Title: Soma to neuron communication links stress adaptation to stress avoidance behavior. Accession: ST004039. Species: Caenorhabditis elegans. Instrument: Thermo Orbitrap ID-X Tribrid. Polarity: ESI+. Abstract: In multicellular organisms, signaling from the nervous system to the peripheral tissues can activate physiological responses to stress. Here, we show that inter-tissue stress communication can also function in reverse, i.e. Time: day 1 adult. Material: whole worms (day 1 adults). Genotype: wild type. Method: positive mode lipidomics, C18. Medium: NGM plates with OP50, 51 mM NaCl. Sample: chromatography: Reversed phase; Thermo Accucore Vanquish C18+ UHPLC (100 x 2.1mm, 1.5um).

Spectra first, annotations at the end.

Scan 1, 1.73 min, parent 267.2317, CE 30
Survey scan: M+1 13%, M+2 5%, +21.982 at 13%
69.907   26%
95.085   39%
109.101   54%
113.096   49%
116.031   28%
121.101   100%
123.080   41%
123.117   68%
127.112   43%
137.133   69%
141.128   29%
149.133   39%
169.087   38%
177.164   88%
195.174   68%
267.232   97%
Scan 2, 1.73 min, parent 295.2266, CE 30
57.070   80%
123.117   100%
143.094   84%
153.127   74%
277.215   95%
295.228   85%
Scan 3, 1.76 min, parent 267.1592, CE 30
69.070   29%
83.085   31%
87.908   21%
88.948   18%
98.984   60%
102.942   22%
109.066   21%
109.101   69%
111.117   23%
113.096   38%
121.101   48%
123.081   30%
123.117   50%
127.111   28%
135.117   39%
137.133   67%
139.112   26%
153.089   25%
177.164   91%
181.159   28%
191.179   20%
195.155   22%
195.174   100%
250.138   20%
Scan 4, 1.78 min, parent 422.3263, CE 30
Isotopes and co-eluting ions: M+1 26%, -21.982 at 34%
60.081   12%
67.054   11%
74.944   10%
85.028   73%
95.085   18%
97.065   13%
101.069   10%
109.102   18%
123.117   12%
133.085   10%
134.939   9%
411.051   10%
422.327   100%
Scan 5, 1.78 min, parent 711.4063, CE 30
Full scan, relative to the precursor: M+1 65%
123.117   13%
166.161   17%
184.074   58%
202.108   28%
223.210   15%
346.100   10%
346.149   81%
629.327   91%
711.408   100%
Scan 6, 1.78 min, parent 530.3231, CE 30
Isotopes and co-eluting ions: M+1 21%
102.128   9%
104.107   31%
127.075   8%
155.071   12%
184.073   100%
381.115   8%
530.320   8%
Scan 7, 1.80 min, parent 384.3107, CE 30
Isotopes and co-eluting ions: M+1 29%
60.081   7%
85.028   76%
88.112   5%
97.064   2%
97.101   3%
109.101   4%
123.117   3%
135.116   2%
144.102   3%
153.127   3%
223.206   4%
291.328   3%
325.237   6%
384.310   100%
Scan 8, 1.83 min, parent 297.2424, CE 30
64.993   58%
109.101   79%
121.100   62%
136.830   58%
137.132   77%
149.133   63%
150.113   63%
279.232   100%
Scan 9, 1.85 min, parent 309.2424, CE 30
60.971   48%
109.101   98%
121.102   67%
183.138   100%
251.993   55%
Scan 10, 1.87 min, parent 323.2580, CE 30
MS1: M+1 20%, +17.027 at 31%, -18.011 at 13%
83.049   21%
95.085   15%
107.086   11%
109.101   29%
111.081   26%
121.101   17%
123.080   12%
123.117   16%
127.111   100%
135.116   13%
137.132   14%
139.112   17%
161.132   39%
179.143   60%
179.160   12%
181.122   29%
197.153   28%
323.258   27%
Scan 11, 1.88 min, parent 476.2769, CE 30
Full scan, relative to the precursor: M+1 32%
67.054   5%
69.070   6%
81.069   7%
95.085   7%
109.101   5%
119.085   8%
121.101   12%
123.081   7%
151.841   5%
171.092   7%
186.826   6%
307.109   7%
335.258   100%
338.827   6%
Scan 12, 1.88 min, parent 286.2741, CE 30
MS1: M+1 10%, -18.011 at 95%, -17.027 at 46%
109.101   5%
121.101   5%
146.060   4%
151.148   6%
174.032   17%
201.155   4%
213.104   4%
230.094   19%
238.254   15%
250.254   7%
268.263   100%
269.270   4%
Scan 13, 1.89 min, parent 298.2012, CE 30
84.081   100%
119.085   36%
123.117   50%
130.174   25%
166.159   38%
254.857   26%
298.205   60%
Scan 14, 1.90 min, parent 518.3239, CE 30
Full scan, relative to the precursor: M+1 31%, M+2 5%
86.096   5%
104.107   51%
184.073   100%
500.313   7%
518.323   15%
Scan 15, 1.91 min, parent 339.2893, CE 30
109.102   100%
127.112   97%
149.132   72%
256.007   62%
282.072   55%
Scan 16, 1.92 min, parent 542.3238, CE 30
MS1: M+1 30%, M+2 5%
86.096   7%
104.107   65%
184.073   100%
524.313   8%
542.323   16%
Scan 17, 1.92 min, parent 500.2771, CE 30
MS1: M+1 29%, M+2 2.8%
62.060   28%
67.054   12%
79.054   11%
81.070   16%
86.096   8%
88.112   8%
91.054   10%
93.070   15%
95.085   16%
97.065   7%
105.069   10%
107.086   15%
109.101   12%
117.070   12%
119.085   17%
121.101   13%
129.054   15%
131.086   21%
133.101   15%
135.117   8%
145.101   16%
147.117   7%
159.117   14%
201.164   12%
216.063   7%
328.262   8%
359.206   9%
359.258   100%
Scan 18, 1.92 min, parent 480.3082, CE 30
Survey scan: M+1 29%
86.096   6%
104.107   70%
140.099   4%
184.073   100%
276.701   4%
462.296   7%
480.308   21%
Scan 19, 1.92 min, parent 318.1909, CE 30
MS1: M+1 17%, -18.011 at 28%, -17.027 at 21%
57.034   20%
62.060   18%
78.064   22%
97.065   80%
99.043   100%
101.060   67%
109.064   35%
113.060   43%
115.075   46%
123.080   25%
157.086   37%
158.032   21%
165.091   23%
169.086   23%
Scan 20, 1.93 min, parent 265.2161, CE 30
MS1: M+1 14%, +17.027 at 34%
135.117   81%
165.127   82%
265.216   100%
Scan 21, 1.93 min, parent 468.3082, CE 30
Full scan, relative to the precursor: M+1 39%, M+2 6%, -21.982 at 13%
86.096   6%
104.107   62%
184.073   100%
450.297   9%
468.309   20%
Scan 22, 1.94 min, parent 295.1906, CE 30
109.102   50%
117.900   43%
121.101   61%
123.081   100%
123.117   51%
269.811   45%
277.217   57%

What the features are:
1 (267.2317): The ion is C17H31O2+.
Fragment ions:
  95.085 = C7H11+
  109.101 = C8H13+
  113.096 = C7H13O+
  121.101 = C9H13+
  123.080 = C8H11O+
  123.117 = C9H15+
  127.112 = C8H15O+
  137.133 = C10H17+
  141.128 = C9H17O+
  177.164 = C13H21+ (loss of C4H10O2)
  195.174 = C13H23O+ (loss of C4H8O)
  267.232 = C17H31O2+ precursor
2 (295.2266): The ion is C18H31O3+.
Fragment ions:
  57.070 = C4H9+
  123.117 = C9H15+
  153.127 = C10H17O+
  277.215 = C18H29O2+ (loss of H2O)
  295.228 = C18H31O3+ precursor
3 (267.1592): The ion is C15H23O4+.
Fragment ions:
  69.070 = C5H9+
  83.085 = C6H11+
  109.101 = C8H13+
  111.117 = C8H15+
  113.096 = C7H13O+
  121.101 = C9H13+
  123.081 = C8H11O+
  123.117 = C9H15+
  127.111 = C8H15O+
  135.117 = C10H15+
  137.133 = C10H17+
  139.112 = C9H15O+
  177.164 = C13H21+ (loss of C2H2O4)
  181.159 = C12H21O+ (loss of C3H2O3)
  195.174 = C13H23O+ (loss of C2O3)
4 (422.3263): The ion is C25H44NO4+. Likely class: Fatty Acyls.
Fragment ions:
  60.081 = C3H10N+
  67.054 = C5H7+
  85.028 = C4H5O2+
  95.085 = C7H11+
  97.065 = C6H9O+
  109.102 = C8H13+
  123.117 = C9H15+
  422.327 = C25H44NO4+ precursor
5 (711.4063): No annotation.
6 (530.3231): Lipid: LPC 19:4 (C27H48NO7P, [M+H]+).
Fragment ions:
  102.128 = C6H16N+
  104.107 = C5H14NO+
  127.075 = C7H11O2+
  155.071 = C8H11O3+
  184.073 = C5H15NO4P+
  530.320 = C27H49NO7P+ precursor
7 (384.3107): CAR 15:1, C22H41NO4, [M+H]+; acylcarnitine by its class-specific fragments.
Fragment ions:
  60.081 = C3H10N+
  85.028 = C4H5O2+
  88.112 = C5H14N+
  109.101 = C8H13+
  123.117 = C9H15+
  223.206 = C15H27O+
  325.237 = C19H33O4+ (loss of C3H9N)
  384.310 = C22H42NO4+ precursor
8 (297.2424): The ion is C18H33O3+.
Fragment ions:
  109.101 = C8H13+
  121.100 = C9H13+
  137.132 = C10H17+
  149.133 = C11H17+
  279.232 = C18H31O2+ (loss of H2O)
9 (309.2424): The ion is C19H33O3+.
Possible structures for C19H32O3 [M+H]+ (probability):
  1,3-bis[(4-methylcyclohex-3-en-1-yl)methoxy]propan-2-ol, CC1=CCC(COCC(O)COCC2CC=C(C)CC2)CC1 (18%)
  not listed (82%)
Fragment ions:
  109.101 = C8H13+
  121.102 = C9H13+
  183.138 = C11H19O2+
10 (323.2580): The ion is C20H35O3+.
Fragment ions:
  83.049 = C5H7O+
  95.085 = C7H11+
  107.086 = C8H11+
  109.101 = C8H13+
  111.081 = C7H11O+
  121.101 = C9H13+
  123.080 = C8H11O+
  123.117 = C9H15+
  127.111 = C8H15O+
  135.116 = C10H15+
  137.132 = C10H17+
  139.112 = C9H15O+
  161.132 = C12H17+
  179.143 = C12H19O+
  181.122 = C11H17O2+
  197.153 = C12H21O2+
  323.258 = C20H35O3+ precursor
11 (476.2769): [M+H]+ of LPE 18:3, C23H42NO7P (rule-based lipid annotation).
Fragment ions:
  67.054 = C5H7+
  69.070 = C5H9+
  81.069 = C6H9+
  95.085 = C7H11+
  109.101 = C8H13+
  119.085 = C9H11+
  121.101 = C9H13+
  335.258 = C21H35O3+
12 (286.2741): C17H36NO2+; most likely C17H35NO2 as [M+H]+. No structure assigned.
Fragment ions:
  109.101 = C8H13+
  121.101 = C9H13+
  151.148 = C11H19+
  268.263 = C17H34NO+ (loss of H2O)
13 (298.2012): The ion is C16H28NO4+.
Fragment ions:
  84.081 = C5H10N+
  119.085 = C9H11+
  123.117 = C9H15+
  166.159 = C11H20N+
14 (518.3239): [M+H]+ of LPC 18:3, C26H48NO7P (rule-based lipid annotation). Double-bond position and branching are not determined.
Fragment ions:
  86.096 = C5H12N+
  104.107 = C5H14NO+
  184.073 = C5H15NO4P+
  500.313 = C26H47NO6P+ (loss of H2O)
  518.323 = C26H49NO7P+ precursor
15 (339.2893): The ion is C21H39O3+.
Possible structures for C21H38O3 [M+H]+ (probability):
  Glycidyl oleate, CCCCCCCCC=CCCCCCCCC(=O)OCC1CO1 (25%)
  not listed (75%)
Fragment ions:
  109.102 = C8H13+
  127.112 = C8H15O+
  149.132 = C11H17+
16 (542.3238): LPC 20:5, C28H48NO7P, [M+H]+; lysophosphatidylcholine by its class-specific fragments. The chain is known only by its carbons and double bonds.
Fragment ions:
  86.096 = C5H12N+
  104.107 = C5H14NO+
  184.073 = C5H15NO4P+
  524.313 = C28H47NO6P+ (loss of H2O)
  542.323 = C28H49NO7P+ precursor
17 (500.2771): Lipid: LPE 20:5 (C25H42NO7P, [M+H]+).
Fragment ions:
  62.060 = C2H8NO+
  67.054 = C5H7+
  79.054 = C6H7+
  81.070 = C6H9+
  88.112 = C5H14N+
  91.054 = C7H7+
  93.070 = C7H9+
  95.085 = C7H11+
  97.065 = C6H9O+
  105.069 = C8H9+
  107.086 = C8H11+
  109.101 = C8H13+
  117.070 = C9H9+
  119.085 = C9H11+
  121.101 = C9H13+
  129.054 = C6H9O3+
  131.086 = C10H11+
  133.101 = C10H13+
  135.117 = C10H15+
  145.101 = C11H13+
  147.117 = C11H15+
  159.117 = C12H15+
  201.164 = C15H21+
  216.063 = C5H15NO6P+
  328.262 = C22H34NO+
  359.258 = C23H35O3+
18 (480.3082): Level 3: LPC 15:1 | C23H46NO7P | [M+H]+.
Fragment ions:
  86.096 = C5H12N+
  104.107 = C5H14NO+
  184.073 = C5H15NO4P+
  462.296 = C23H45NO6P+ (loss of H2O)
  480.308 = C23H47NO7P+ precursor
19 (318.1909): Ion formula probably C15H28NO6+.
Fragment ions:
  57.034 = C3H5O+
  97.065 = C6H9O+
  99.043 = C5H7O2+
  101.060 = C5H9O2+
  109.064 = C7H9O+
  113.060 = C6H9O2+
  115.075 = C6H11O2+
  123.080 = C8H11O+
  157.086 = C8H13O3+
  165.091 = C10H13O2+
  169.086 = C9H13O3+
20 (265.2161): The ion is C17H29O2+.
Fragment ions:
  135.117 = C10H15+
  165.127 = C11H17O+
  265.216 = C17H29O2+ precursor
21 (468.3082): LPC 14:0, C22H46NO7P, [M+H]+; lysophosphatidylcholine by its class-specific fragments.
Fragment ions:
  86.096 = C5H12N+
  104.107 = C5H14NO+
  184.073 = C5H15NO4P+
  450.297 = C22H45NO6P+ (loss of H2O)
  468.309 = C22H47NO7P+ precursor
22 (295.1906): The ion is C17H27O4+.
Possible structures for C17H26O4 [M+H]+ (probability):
  Nordihydrocapsiate, COc1cc(COC(=O)CCCCCC(C)C)ccc1O (11%)
  not listed (89%)
Fragment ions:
  109.102 = C8H13+
  121.101 = C9H13+
  123.081 = C8H11O+
  123.117 = C9H15+
